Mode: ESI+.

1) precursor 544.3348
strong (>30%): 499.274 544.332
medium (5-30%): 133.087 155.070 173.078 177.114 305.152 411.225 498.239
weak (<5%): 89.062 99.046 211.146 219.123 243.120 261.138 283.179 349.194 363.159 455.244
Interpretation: Unknown. It comes off at 12.5 min.

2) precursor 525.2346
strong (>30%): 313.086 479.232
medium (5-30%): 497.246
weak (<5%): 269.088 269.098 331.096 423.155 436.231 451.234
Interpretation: No annotation. It comes off at 13.2 min.

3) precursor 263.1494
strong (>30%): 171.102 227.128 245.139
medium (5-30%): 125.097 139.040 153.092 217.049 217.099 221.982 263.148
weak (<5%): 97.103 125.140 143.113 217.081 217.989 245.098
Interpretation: C12H23O6+; most likely C12H22O6 as [M+H]+. No structure assigned. Class: Hydroxy acids and derivatives. Confidence 0.94. It comes off at 13.3 min.
Peak assignments: 263.148 precursor; 245.139 C12H21O5+; 227.128 C12H19O4+; 171.102 C9H15O3+; 153.092 C9H13O2+; 139.040 C7H7O3+; 125.097 C8H13O+

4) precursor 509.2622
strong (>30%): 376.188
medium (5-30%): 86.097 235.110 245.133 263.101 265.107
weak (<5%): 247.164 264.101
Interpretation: C24H37N4O8+; most likely C24H36N4O8 as [M+H]+. No structure assigned. Class: Polypeptides. Confidence 0.92. It comes off at 13.4 min.
Peak assignments: 376.188 C19H26N3O5+; 247.164 C11H23N2O4+; 245.133 C19H17+; 235.110 C12H15N2O3+; 86.097 C5H12N+

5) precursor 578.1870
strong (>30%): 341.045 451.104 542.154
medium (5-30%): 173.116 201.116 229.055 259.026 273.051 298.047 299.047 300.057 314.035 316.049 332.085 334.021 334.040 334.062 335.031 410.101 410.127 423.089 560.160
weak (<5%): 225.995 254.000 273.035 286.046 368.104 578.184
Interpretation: Unassigned. It comes off at 13.4 min.

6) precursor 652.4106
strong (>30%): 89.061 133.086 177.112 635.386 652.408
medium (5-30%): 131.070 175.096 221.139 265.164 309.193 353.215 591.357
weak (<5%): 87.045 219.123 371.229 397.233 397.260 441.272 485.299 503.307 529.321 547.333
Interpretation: C28H58O15, [M+NH4]+: HO-PEG14-OH or an isomer (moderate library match). OCCOCCOCCOCCOCCOCCOCCOCCOCCOCCOCCOCCOCCOCCO. It comes off at 13.4 min.
Peak assignments: 652.408 precursor; 635.386 C28H59O15+; 309.193 C14H29O7+; 221.139 C10H21O5+; 177.112 C8H17O4+; 175.096 C8H15O4+; 133.086 C6H13O3+; 131.070 C6H11O3+; 89.061 C4H9O2+; 87.045 C4H7O2+

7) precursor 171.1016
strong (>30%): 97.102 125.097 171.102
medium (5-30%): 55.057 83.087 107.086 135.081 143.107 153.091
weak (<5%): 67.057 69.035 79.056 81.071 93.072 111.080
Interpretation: Composition C9H15O3+; not identified further. Confidence 0.98. It comes off at 13.6 min.
Peak assignments: 171.102 precursor; 153.091 C9H13O2+; 143.107 C8H15O2+; 135.081 C9H11O+; 125.097 C8H13O+; 107.086 C8H11+; 97.102 C7H13+
Chance of each structure for C9H14O3 [M+H]+: 3-butyl-3-methyloxolane-2,5-dione, CCCCC1(C)CC(=O)OC1=O, p=5%; 3,3,4,4-tetramethyloxane-2,6-dione, CC1(C)CC(=O)OC(=O)C1(C)C, p=5%; 3-methyl-3-propyloxane-2,6-dione, CCCC1(C)CCC(=O)OC1=O, p=3%; other, p=87%

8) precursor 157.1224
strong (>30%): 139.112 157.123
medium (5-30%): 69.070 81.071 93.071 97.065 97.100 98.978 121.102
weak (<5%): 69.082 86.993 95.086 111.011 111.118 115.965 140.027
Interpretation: Composition C9H17O2+; not identified further. Confidence 0.92. It comes off at 13.8 min.
Peak assignments: 157.123 precursor; 139.112 C9H15O+; 121.102 C9H13+; 97.065 C6H9O+; 95.086 C7H11+; 93.071 C7H9+; 81.071 C6H9+; 69.070 C5H9+

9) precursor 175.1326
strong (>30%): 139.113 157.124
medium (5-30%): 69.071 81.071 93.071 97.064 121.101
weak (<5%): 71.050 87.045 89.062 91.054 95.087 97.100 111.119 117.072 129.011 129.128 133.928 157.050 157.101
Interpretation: Tentative composition C9H19O3+. Confidence 0.74. It comes off at 13.8 min.
Peak assignments: 157.124 C9H17O2+; 139.113 C9H15O+; 129.128 C8H17O+; 121.101 C9H13+; 93.071 C7H9+; 91.054 C7H7+; 69.071 C5H9+

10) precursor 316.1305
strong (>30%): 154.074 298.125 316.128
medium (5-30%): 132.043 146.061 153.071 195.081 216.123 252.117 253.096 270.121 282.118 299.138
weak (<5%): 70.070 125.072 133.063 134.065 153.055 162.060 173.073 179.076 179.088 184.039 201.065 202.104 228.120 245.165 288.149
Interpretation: C16H18N3O4+; most likely C16H17N3O4 as [M+H]+. No structure assigned. Confidence 0.96. It comes off at 13.9 min.
Peak assignments: 316.128 precursor; 253.096 C15H13N2O2+; 201.065 C11H9N2O2+; 195.081 C14H11O+; 184.039 C11H6NO2+; 154.074 C7H10N2O2+•; 153.071 C12H9+; 146.061 C9H8NO+
Chance of each structure for C16H17N3O4 [M+H]+: Asperochramide D, O=C1NC(CC2(O)C(=O)Nc3ccccc32)C(=O)N2CCCC12, p=11%; other, p=89%

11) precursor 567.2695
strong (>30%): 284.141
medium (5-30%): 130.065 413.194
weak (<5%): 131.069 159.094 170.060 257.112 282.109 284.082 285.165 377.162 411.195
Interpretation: Composition C32H35N6O4+; not identified further. Class: Carboxylic acids and derivatives. Confidence 1.00. It comes off at 13.9 min.
Peak assignments: 284.141 C16H18N3O2+; 130.065 C9H8N+

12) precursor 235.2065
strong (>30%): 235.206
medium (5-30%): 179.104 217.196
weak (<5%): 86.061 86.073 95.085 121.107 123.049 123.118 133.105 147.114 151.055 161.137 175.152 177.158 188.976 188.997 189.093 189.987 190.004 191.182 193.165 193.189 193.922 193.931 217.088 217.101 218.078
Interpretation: Composition C16H27O+; not identified further. Confidence 0.93. It comes off at 14.1 min.
Peak assignments: 235.206 precursor; 217.196 C16H25+; 123.118 C9H15+; 95.085 C7H11+
Chance of each structure for C16H26O [M+H]+: CCCC1OC2CCCCC2C2=CCCCC21, p=20%; CC(C)C1OC2CCCCC2C2=CCCCC21, p=9%; C=C1CC2(C)OC3(CC2C(C)C)C(C)CCC13, p=4%; C=C1C(C)CC2C(CC2(C)C)C(=C)CCC1O, p=4%; other, p=63%

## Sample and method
Organism: Aspergillus sydowii
Mass spectrometer: TripleTOF 5600
Study design: Aspergillus sydowii was grown at optimal (1 M) and saturated (5.13 M) NaCl to study the metabolome under hypersaline stress. Culture supernatants were compared with their matching salt media controls without the fungus.
Treatment: 5.13 M NaCl
Material: culture supernatant
Method: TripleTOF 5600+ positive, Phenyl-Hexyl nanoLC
Time: 4 days
Strain: EXF-12860
Project: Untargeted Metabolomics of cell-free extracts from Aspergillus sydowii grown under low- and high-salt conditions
